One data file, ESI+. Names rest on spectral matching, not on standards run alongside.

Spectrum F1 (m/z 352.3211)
67.0541   218 C5H7+
69.0698   112 C5H9+
71.0854   70 C5H11+
79.0542   82 C6H7+
81.0697   344 C6H9+
83.0855   93 C6H11+
89.0596   154
93.0698   84 C7H9+
95.0854   457 C7H11+
97.1010   101 C7H13+
107.0856   127 C8H11+
109.1010   186 C8H13+
121.1011   135 C9H13+
123.1167   140 C9H15+
135.1168   87 C10H15+
137.1327   74 C10H17+
147.1165   68 C11H15+
195.1224   235
195.1378   77 C12H19O2+
317.2836   181 C22H37O+ loss of H2O + NH3
335.2943   1000 C22H39O2+ loss of NH3
352.3211   190 C22H42NO2+ precursor
Which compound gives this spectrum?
Composition C22H42NO2+; not identified further. (p = 1.00). Elutes at 10.4 min.

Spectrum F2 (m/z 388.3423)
67.0541   245 C5H7+
69.0697   169 C5H9+
81.0697   408 C6H9+
83.0854   129 C6H11+
91.0541   86 C7H7+
93.0698   141 C7H9+
95.0854   625 C7H11+
97.1010   86 C7H13+
109.1010   252 C8H13+
121.1010   99 C9H13+
123.1167   123 C9H15+
135.1165   96 C10H15+
161.1324   127 C12H17+
175.0392   88
175.1481   99 C13H19+
193.1585   116 C13H21O+
214.1801   190 C12H24NO2+
228.1953   126 C13H26NO2+
317.2839   148 C22H37O+ loss of H9NO3
335.2945   1000 C22H39O2+ loss of 2 H2O + NH3
352.3210   321 C22H42NO2+ loss of 2 H2O
370.2462   91
Identity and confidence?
Composition C22H46NO4+; not identified further. Class: Fatty Acyls. (p = 0.99). Elutes at 10.4 min.

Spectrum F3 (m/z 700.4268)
87.0443   150 C4H7O2+
89.0599   869 C4H9O2+
91.0545   134 C7H7+
103.0546   104 C8H7+
105.0702   1000 C8H9+
121.0652   972 C8H9O+
131.0706   109 C6H11O3+
131.0859   145 C10H11+
133.0863   834 C6H13O3+
147.0809   233 C10H11O+
165.0916   112 C10H13O2+
175.0970   96 C8H15O4+
177.1127   362 C8H17O4+
221.1392   101 C10H21O5+
223.1124   100 C16H15O+
225.1281   108 C16H17O+
251.1438   80 C18H19O+
269.1544   442 C18H21O2+
313.1806   135 C20H25O3+
579.3392   151 C31H49NO9+•
683.4011   796 C36H59O12+ loss of NH3
700.4276   698 C36H62NO12+ precursor
What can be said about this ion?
Likely formula C36H58O12 ([M+NH4]+, ion C36H62NO12+). (p = 0.95). Elutes at 10.2 min.

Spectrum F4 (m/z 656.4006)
87.0438   118 C4H7O2+
89.0595   791 C4H9O2+
93.0698   72 C7H9+
105.0697   1000 C8H9+
119.0491   113 C8H7O+
121.0646   814 C8H9O+
131.0703   88 C6H11O3+
131.0854   129 C10H11+
133.0858   762 C6H13O3+
147.0803   214 C10H11O+
149.0962   75 C10H13O+
165.0910   111 C10H13O2+
177.1121   322 C8H17O4+
221.1383   89 C10H21O5+
223.1115   112 C16H15O+
225.1271   110 C16H17O+
269.1534   457 C18H21O2+
283.1751   89 C12H27O7+
313.1795   130 C20H25O3+
535.3116   151 C26H47O11+
639.3731   846 C34H55O11+ loss of NH3
656.3998   445 C34H58NO11+ precursor
Best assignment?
Likely formula C34H54O11 ([M+NH4]+, ion C34H58NO11+). (p = 0.96). Elutes at 10.2 min.
Chance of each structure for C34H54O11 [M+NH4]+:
CC(c1ccccc1)c1ccc(OCCOCCOCCOCCOCCOCCOCCOCCOCCOCCO)cc1 (in silico), p=8%
CC(c1ccccc1)c1ccccc1OCCOCCOCCOCCOCCOCCOCCOCCOCCOCCO (in silico), p=3%
not listed, p=89%

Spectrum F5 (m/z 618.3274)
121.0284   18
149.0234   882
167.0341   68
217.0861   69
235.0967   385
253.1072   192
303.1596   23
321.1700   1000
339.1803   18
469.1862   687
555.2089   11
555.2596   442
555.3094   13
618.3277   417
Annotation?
Unknown. Elutes at 10.8 min.

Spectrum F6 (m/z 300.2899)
57.0698   51 C4H9+
58.0651   182 C3H8N+
71.0854   25 C5H11+
85.1010   16 C6H13+
104.0705   125 C4H10NO2+
240.2686   49 C16H34N+ loss of C2H4O2
300.2900   1000 C18H38NO2+ precursor
Which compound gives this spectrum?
Composition C18H38NO2+; not identified further. (p = 1.00). Elutes at 10.6 min.
Chance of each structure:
laurcetium, CCCCCCCCCCCC[N+](C)(C)CC(=O)OCC as [M]+, p=6%
carboxymethyl-dimethyl-tetradecylazanium, CCCCCCCCCCCCCC[N+](C)(C)CC(=O)O as [M+H]+, p=4%
not listed, p=90%

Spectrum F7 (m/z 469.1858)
69.0697   123 C5H9+
99.8729   25
149.0233   491 C8H5O3+
167.0339   94 C8H7O4+
169.0941   26
205.0136   28
217.0859   154 C13H13O3+
231.1340   28
235.0966   171 C13H15O4+
253.1071   307 C13H17O5+
321.1483   30
321.1700   1000 C18H25O5+
469.1867   185 C26H29O8+ precursor
Annotation?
Best ion formula, uncertain: C26H29O8+. (p = 0.66) Co-elutes with F5, which gives this ion as a fragment: possibly formed in the source. Elutes at 10.8 min.

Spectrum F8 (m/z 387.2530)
69.0699   147 C5H9+
83.0856   70 C6H11+
97.1012   58 C7H13+
131.0493   97 C9H7O+
159.0806   89 C11H11O+
161.0236   81 C9H5O3+
171.0808   37 C12H11O+
173.0598   116 C11H9O2+
173.0962   54 C12H13O+
175.0392   226 C10H7O3+
187.0756   47 C12H11O2+
187.1121   65 C13H15O+
189.0548   110 C11H9O3+
203.0706   39 C12H11O3+
215.1067   37 C14H15O2+
231.1019   45 C14H15O3+
309.2216   54 C22H29O+ loss of C2H6O3
327.2321   342 C22H31O2+ loss of C2H4O2
341.2479   65 C23H33O2+ loss of CH2O2
351.2323   64 C24H31O2+ loss of 2 H2O
369.2429   189 C24H33O3+ loss of H2O
387.2534   1000 C24H35O4+ precursor
Best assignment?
Composition C24H35O4+; not identified further. (p = 0.99). Elutes at 10.5 min.

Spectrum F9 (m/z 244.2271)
57.0698   297 C4H9+
62.0599   1000 C2H8NO+
62.9579   27
67.0541   45 C5H7+
71.0854   97 C5H11+
81.0698   51 C6H9+
85.1013   56
95.0854   83 C7H11+
109.1010   62 C8H13+
226.2168   72 C14H28NO+ loss of H2O
227.2002   166 C14H27O2+ loss of NH3
244.2269   112 C14H30NO2+ precursor
Best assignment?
[M+H]+, C14H29NO2, CCCCCCCCCCCC(=O)NCCO, N-lauroylethanolamine [level 2] Lipid shorthand: NAE 12:0. Chain isomers are possible. Elutes at 10.4 min.

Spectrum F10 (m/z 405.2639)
65.0276   43
71.0850   39
83.0853   44 C6H11+
95.0854   40
97.1013   39
109.1006   39
159.0439   57 C10H7O2+
161.0233   65 C9H5O3+
173.0594   45 C11H9O2+
173.0961   61 C12H13O+
175.0391   60 C10H7O3+
175.1051   40
187.0752   52 C12H11O2+
189.0547   49 C11H9O3+
281.8995   62
327.2316   344 C22H31O2+ loss of C2H6O3
343.8554   46
351.2340   44
361.8652   51
369.2420   102 C24H33O3+ loss of 2 H2O
387.2532   1000 C24H35O4+ loss of H2O
405.2620   120 C24H37O5+ precursor
Best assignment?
Likely formula C24H36O5 ([M+H]+, ion C24H37O5+). (p = 0.84). Elutes at 10.4 min.

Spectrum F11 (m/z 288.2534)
57.0699   71 C4H9+
67.0542   13 C5H7+
70.0651   208 C4H8N+
71.0855   28 C5H11+
81.0699   15 C6H9+
85.1012   14 C6H13+
88.0757   700 C4H10NO+
95.0855   28 C7H11+
106.0863   1000 C4H12NO2+
109.1012   12 C8H13+
227.2007   368 C14H27O2+ loss of C2H7NO
270.2430   57 C16H32NO2+ loss of H2O
288.2535   229 C16H34NO3+ precursor
What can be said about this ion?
Lauryl diethanolamide, C16H33NO3, [M+H]+, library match (level 2). SMILES CCCCCCCCCCCC(=O)N(CCO)CCO Branching and double-bond position are not determined by this spectrum. Elutes at 10.2 min.

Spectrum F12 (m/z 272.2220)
56.0494   19
57.0698   32
70.0650   29
71.0854   17
72.0807   15
100.0755   1000 C5H10NO+
160.0966   169 C7H14NO3+
272.2218   645 C15H30NO3+ precursor
Annotation?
Likely formula C15H29NO3 ([M+H]+, ion C15H30NO3+). (p = 1.00). Elutes at 10.6 min.

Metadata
Mass spectrometer: Orbitrap Fusion Lumos
This injection: run type: blank; method: C18 reverse phase, positive ESI, Orbitrap Fusion Lumos
Title: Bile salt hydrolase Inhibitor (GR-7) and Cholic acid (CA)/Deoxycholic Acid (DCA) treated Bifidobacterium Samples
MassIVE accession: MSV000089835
